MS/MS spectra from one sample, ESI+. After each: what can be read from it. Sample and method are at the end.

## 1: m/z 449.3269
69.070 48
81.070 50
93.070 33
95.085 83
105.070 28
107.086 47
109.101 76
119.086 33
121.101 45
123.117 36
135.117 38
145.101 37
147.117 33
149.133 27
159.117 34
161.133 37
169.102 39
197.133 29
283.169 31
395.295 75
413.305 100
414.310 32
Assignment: Composition C27H45O5+; not identified further. Likely class: Steroids and steroid derivatives. (p = 1.00). Retention time: 259 s.
Chance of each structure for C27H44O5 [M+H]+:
22-Deoxyecdysone, CC(CCCC(C)(C)O)C1CCC2(O)C3=CC(=O)C4CC(O)C(O)CC4(C)C3CCC12C (0.10)
something else (0.90)
Assigned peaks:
69.070 C5H9+
81.070 C6H9+
93.070 C7H9+
95.085 C7H11+
105.070 C8H9+
107.086 C8H11+
109.101 C8H13+
119.086 C9H11+
121.101 C9H13+
123.117 C9H15+
135.117 C10H15+
145.101 C11H13+
147.117 C11H15+
149.133 C11H17+
159.117 C12H15+
161.133 C12H17+
169.102 C13H13+
197.133 C15H17+
395.295 C27H39O2+ loss of 3 H2O
413.305 C27H41O3+ loss of 2 H2O

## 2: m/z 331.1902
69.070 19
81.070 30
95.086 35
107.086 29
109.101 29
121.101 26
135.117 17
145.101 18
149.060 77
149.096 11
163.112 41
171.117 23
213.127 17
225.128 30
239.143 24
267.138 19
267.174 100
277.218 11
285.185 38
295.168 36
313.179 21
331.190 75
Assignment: Composition C20H27O4+; not identified further. (p = 0.99). Retention time: 259 s.
Assigned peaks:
69.070 C5H9+
81.070 C6H9+
95.086 C7H11+
107.086 C8H11+
109.101 C8H13+
121.101 C9H13+
135.117 C10H15+
145.101 C11H13+
149.060 C9H9O2+
149.096 C10H13O+
163.112 C11H15O+
171.117 C13H15+
213.127 C15H17O+
225.128 C16H17O+
239.143 C17H19O+ loss of C3H8O3
267.138 C18H19O2+ loss of C2H8O2
267.174 C19H23O+ loss of CH2O2 + H2O
285.185 C19H25O2+ loss of CH2O2
295.168 C20H23O2+ loss of 2 H2O
313.179 C20H25O3+ loss of H2O
331.190 C20H27O4+ (precursor)

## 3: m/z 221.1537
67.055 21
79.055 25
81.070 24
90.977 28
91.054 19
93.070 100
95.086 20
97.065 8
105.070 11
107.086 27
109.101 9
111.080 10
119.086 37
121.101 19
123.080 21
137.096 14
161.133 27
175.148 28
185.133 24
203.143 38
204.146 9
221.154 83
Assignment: Composition C14H21O2+; not identified further. (p = 1.00). Retention time: 260 s.
Assigned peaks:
67.055 C5H7+
79.055 C6H7+
81.070 C6H9+
91.054 C7H7+
93.070 C7H9+
95.086 C7H11+
97.065 C6H9O+
105.070 C8H9+
107.086 C8H11+
109.101 C8H13+
111.080 C7H11O+
119.086 C9H11+
121.101 C9H13+
123.080 C8H11O+ loss of C6H10O
137.096 C9H13O+ loss of C5H8O
161.133 C12H17+ loss of C2H4O2
175.148 C13H19+ loss of CH2O2
185.133 C14H17+ loss of 2 H2O
203.143 C14H19O+ loss of H2O
221.154 C14H21O2+ (precursor)

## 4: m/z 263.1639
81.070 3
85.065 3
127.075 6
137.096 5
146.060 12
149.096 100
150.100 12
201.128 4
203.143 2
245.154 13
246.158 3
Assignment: Composition C16H23O3+; not identified further. (p = 1.00). Retention time: 261 s.
Assigned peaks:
127.075 C7H11O2+
137.096 C9H13O+
149.096 C10H13O+
201.128 C14H17O+ loss of C2H6O2
245.154 C16H21O2+ loss of H2O

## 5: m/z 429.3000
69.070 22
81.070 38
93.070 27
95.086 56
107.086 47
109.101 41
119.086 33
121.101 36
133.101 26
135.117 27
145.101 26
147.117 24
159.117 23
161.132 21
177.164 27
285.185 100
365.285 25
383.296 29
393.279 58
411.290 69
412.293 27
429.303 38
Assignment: Composition C27H41O4+; not identified further. (p = 0.99). Retention time: 261 s.
Assigned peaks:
69.070 C5H9+
81.070 C6H9+
93.070 C7H9+
95.086 C7H11+
107.086 C8H11+
109.101 C8H13+
119.086 C9H11+
121.101 C9H13+
133.101 C10H13+
135.117 C10H15+
145.101 C11H13+
147.117 C11H15+
159.117 C12H15+
161.132 C12H17+
177.164 C13H21+
285.185 C19H25O2+
365.285 C26H37O+ loss of CH2O2 + H2O
383.296 C26H39O2+ loss of CH2O2
393.279 C27H37O2+ loss of 2 H2O
411.290 C27H39O3+ loss of H2O
429.303 C27H41O4+ (precursor)

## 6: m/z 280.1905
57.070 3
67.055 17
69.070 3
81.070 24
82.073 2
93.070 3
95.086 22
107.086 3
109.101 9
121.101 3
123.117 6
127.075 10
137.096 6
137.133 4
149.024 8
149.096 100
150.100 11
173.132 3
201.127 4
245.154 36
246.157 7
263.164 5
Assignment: Composition C16H26NO3+; not identified further. (p = 1.00). Retention time: 261 s.
Assigned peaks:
67.055 C5H7+
81.070 C6H9+
95.086 C7H11+
109.101 C8H13+
123.117 C9H15+
127.075 C7H11O2+
137.096 C9H13O+
149.024 C8H5O3+
149.096 C10H13O+
245.154 C16H21O2+ loss of H2O + NH3
263.164 C16H23O3+ loss of NH3

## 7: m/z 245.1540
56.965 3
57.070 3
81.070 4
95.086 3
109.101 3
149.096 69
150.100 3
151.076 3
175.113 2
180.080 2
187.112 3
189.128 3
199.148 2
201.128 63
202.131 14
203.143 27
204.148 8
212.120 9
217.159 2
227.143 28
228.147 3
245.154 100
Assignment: Composition C16H21O2+; not identified further. Likely class: Benzopyrans. (p = 1.00). Retention time: 261 s.
Assigned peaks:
81.070 C6H9+
109.101 C8H13+
149.096 C10H13O+ loss of C6H8O
187.112 C13H15O+ loss of C3H6O
189.128 C13H17O+ loss of C3H4O
201.128 C14H17O+ loss of C2H4O
203.143 C14H19O+ loss of C2H2O
212.120 C15H16O+•
227.143 C16H19O+ loss of H2O
245.154 C16H21O2+ (precursor)

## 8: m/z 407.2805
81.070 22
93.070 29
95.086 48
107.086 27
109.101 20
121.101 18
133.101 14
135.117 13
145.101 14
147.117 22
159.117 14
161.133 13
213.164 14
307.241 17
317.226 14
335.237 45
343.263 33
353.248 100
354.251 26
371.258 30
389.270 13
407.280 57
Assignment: C24H39O5+; most likely C24H38O5 as [M+H]+. No structure assigned. Likely class: Steroids and steroid derivatives. (p = 0.94). Retention time: 262 s.
Chance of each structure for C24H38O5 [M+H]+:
CC(CCC(=O)O)C1CCC2C3C(=O)C(O)C4CC(O)CCC4(C)C3CCC12C (0.14)
3alpha,12beta-Dihydroxy-11-oxo-5beta-cholan-24-oic Acid, CC(CCC(=O)O)C1CCC2C3CCC4CC(O)CCC4(C)C3C(=O)C(O)C12C (0.06)
7-Ketodeoxycholic acid, CC(CCC(=O)O)C1CCC2C3C(=O)CC4CC(O)CCC4(C)C3CC(O)C12C (0.04)
CC(CCC(=O)O)C1CCC2C3CCC4CC(O)CCC4(C)C3CC(=O)OC12C (0.04)
something else (0.72)
Assigned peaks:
81.070 C6H9+
93.070 C7H9+
95.086 C7H11+
107.086 C8H11+
109.101 C8H13+
121.101 C9H13+
133.101 C10H13+
135.117 C10H15+
145.101 C11H13+
147.117 C11H15+
159.117 C12H15+
161.133 C12H17+
213.164 C16H21+
307.241 C23H31+
317.226 C24H29+ loss of H10O5
335.237 C24H31O+ loss of H8O4
343.263 C23H35O2+ loss of CH2O2 + H2O
353.248 C24H33O2+ loss of 3 H2O
371.258 C24H35O3+ loss of 2 H2O
389.270 C24H37O4+ loss of H2O
407.280 C24H39O5+ (precursor)

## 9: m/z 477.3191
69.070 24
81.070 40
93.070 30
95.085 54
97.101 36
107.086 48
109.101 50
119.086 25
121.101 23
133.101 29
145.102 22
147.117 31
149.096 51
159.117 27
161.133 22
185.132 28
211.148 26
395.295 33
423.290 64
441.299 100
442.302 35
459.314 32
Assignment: Composition C28H45O6+; not identified further. (p = 0.99). Retention time: 262 s.
Assigned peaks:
69.070 C5H9+
81.070 C6H9+
93.070 C7H9+
95.085 C7H11+
97.101 C7H13+
107.086 C8H11+
109.101 C8H13+
119.086 C9H11+
121.101 C9H13+
133.101 C10H13+
145.102 C11H13+
147.117 C11H15+
149.096 C10H13O+
159.117 C12H15+
161.133 C12H17+
185.132 C14H17+
211.148 C16H19+
395.295 C27H39O2+ loss of CH6O4
423.290 C28H39O3+ loss of 3 H2O
441.299 C28H41O4+ loss of 2 H2O

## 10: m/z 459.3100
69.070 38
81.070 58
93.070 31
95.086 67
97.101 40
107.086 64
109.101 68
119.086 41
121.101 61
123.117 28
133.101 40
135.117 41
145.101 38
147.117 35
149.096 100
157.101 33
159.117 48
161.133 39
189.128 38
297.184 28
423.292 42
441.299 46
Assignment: Best ion formula, uncertain: C28H43O5+. (p = 0.85). Retention time: 263 s.
Assigned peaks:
69.070 C5H9+
81.070 C6H9+
93.070 C7H9+
95.086 C7H11+
97.101 C7H13+
107.086 C8H11+
109.101 C8H13+
119.086 C9H11+
121.101 C9H13+
123.117 C9H15+
133.101 C10H13+
135.117 C10H15+
145.101 C11H13+
147.117 C11H15+
149.096 C10H13O+
157.101 C12H13+
159.117 C12H15+
161.133 C12H17+
189.128 C13H17O+
297.184 C20H25O2+
423.292 C28H39O3+ loss of 2 H2O
441.299 C28H41O4+ loss of H2O

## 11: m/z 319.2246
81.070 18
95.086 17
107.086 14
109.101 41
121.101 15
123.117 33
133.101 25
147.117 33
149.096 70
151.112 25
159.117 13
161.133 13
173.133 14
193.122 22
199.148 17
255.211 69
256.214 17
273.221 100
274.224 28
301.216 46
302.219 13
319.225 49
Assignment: Composition C20H31O3+; not identified further. Likely class: Prenol lipids. (p = 1.00). Retention time: 264 s.
Assigned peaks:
81.070 C6H9+
95.086 C7H11+
107.086 C8H11+
109.101 C8H13+
121.101 C9H13+
123.117 C9H15+
133.101 C10H13+
147.117 C11H15+
149.096 C10H13O+
151.112 C10H15O+
159.117 C12H15+
161.133 C12H17+
173.133 C13H17+
193.122 C12H17O2+
199.148 C15H19+
255.211 C19H27+ loss of CH2O2 + H2O
273.221 C19H29O+ loss of CH2O2
301.216 C20H29O2+ loss of H2O
319.225 C20H31O3+ (precursor)

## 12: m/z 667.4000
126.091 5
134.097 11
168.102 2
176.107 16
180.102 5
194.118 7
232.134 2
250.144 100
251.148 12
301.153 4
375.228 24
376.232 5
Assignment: Unassigned. Retention time: 266 s.

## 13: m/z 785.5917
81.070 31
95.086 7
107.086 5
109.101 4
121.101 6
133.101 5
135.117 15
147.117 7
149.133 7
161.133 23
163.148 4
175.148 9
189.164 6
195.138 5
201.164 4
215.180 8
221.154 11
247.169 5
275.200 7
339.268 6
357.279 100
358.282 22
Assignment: Composition C48H81O8+; not identified further. Likely class: Steroids and steroid derivatives. (p = 1.00). Retention time: 267 s.
Chance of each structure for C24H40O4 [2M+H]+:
Hyodeoxycholic acid, CC(CCC(=O)O)C1CCC2C3CC(O)C4CC(O)CCC4(C)C3CCC12C (0.30)
ChenoDeoxyCholic acid, CC(CCC(=O)O)C1CCC2C3C(O)CC4CC(O)CCC4(C)C3CCC12C (0.12)
CC(CCC(=O)O)C1CCC2C3CCC4CC(O)CCC4(C)C3C(O)CC12C (0.04)
something else (0.54)
Assigned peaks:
81.070 C6H9+
95.086 C7H11+
107.086 C8H11+
109.101 C8H13+
121.101 C9H13+
133.101 C10H13+
135.117 C10H15+
147.117 C11H15+
149.133 C11H17+
161.133 C12H17+
163.148 C12H19+
175.148 C13H19+
189.164 C14H21+
195.138 C12H19O2+
201.164 C15H21+
215.180 C16H23+
221.154 C14H21O2+
247.169 C16H23O2+
275.200 C18H27O2+
339.268 C24H35O+
357.279 C24H37O2+

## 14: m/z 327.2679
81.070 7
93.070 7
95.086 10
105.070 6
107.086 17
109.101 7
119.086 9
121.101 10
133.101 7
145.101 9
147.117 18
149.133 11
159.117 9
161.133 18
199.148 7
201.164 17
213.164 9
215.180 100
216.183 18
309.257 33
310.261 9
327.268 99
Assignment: Composition C23H35O+; not identified further. Likely class: Steroids and steroid derivatives. (p = 0.96). Retention time: 268 s.
Assigned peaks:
81.070 C6H9+
93.070 C7H9+
95.086 C7H11+
105.070 C8H9+
107.086 C8H11+
109.101 C8H13+
119.086 C9H11+
121.101 C9H13+
133.101 C10H13+
145.101 C11H13+
147.117 C11H15+
149.133 C11H17+
159.117 C12H15+
161.133 C12H17+
199.148 C15H19+
201.164 C15H21+
213.164 C16H21+
215.180 C16H23+
309.257 C23H33+ loss of H2O
327.268 C23H35O+ (precursor)

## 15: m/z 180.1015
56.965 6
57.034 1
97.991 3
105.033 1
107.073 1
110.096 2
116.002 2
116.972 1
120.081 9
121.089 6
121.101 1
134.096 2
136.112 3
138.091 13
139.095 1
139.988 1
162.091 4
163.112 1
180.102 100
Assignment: Composition C10H14NO2+; not identified further. (p = 0.99). Retention time: 269 s.
Assigned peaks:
57.034 C3H5O+
105.033 C7H5O+ loss of C3H9NO
110.096 C7H12N+ loss of C3H2O2
120.081 C8H10N+ loss of C2H4O2
121.089 C8H11N+•
121.101 C9H13+ loss of CHNO2
134.096 C9H12N+ loss of CH2O2
136.112 C9H14N+ loss of CO2
138.091 C8H12NO+ loss of C2H2O
162.091 C10H12NO+ loss of H2O
180.102 C10H14NO2+ (precursor)

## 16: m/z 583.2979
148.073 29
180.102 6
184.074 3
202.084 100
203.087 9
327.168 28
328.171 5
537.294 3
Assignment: Not annotated. Retention time: 274 s.

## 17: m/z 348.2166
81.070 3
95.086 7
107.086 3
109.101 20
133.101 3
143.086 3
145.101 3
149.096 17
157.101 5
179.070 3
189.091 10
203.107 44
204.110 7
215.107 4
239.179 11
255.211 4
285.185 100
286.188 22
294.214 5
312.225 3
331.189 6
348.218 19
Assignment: C20H30NO4+; most likely C20H26O4 as [M+NH4]+. No structure assigned. Likely class: Prenol lipids. (p = 0.97). Retention time: 274 s.
Chance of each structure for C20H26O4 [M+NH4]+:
CC(C(=O)O)c1ccc2c(c1)CCC1C(C)(C(=O)O)CCCC21C (0.36)
something else (0.64)
Assigned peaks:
95.086 C7H11+
109.101 C8H13+
149.096 C10H13O+
157.101 C12H13+
189.091 C12H13O2+
203.107 C13H15O2+
215.107 C14H15O2+
239.179 C18H23+
285.185 C19H25O2+ loss of CH5NO2
331.189 C20H27O4+ loss of NH3
348.218 C20H30NO4+ (precursor)

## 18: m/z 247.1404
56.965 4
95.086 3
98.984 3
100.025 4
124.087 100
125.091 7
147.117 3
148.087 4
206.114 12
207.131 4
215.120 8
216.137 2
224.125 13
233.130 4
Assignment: Not annotated. Retention time: 277 s.

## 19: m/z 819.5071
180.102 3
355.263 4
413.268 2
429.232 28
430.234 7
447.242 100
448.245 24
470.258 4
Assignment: No confident match or formula. Retention time: 278 s.

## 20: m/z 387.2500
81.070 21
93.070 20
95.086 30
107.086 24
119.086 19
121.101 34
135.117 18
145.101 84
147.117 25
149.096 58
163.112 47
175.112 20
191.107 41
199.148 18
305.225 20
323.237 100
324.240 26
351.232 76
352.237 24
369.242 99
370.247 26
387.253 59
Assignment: Composition C24H35O4+; not identified further. Likely class: Steroids and steroid derivatives. (p = 1.00). Retention time: 279 s.
Chance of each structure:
3a-7,12-diketo-cholanic-acid, CC(CCC(=O)O)C1CCC2C3C(=O)CC4CC(O)CCC4(C)C3CC(=O)C12C as [M+H-H2O]+ (0.07)
3,12-Dioxo-5beta-chol-7-en-24-oic Acid, CC(CCC(=O)O)C1CCC2C3=CCC4CC(=O)CCC4(C)C3CC(=O)C21C as [M+H]+ (0.07)
something else (0.86)
Assigned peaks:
81.070 C6H9+
93.070 C7H9+
95.086 C7H11+
107.086 C8H11+
119.086 C9H11+
121.101 C9H13+
135.117 C10H15+
145.101 C11H13+
147.117 C11H15+
149.096 C10H13O+
163.112 C11H15O+
175.112 C12H15O+
191.107 C12H15O2+
199.148 C15H19+
305.225 C23H29+ loss of CH6O4
323.237 C23H31O+ loss of CH2O2 + H2O
351.232 C24H31O2+ loss of 2 H2O
369.242 C24H33O3+ loss of H2O
387.253 C24H35O4+ (precursor)

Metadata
Species: Rattus norvegicus
Instrument: Q Exactive
Material: feces
Title: ONR RatStudy
Accession: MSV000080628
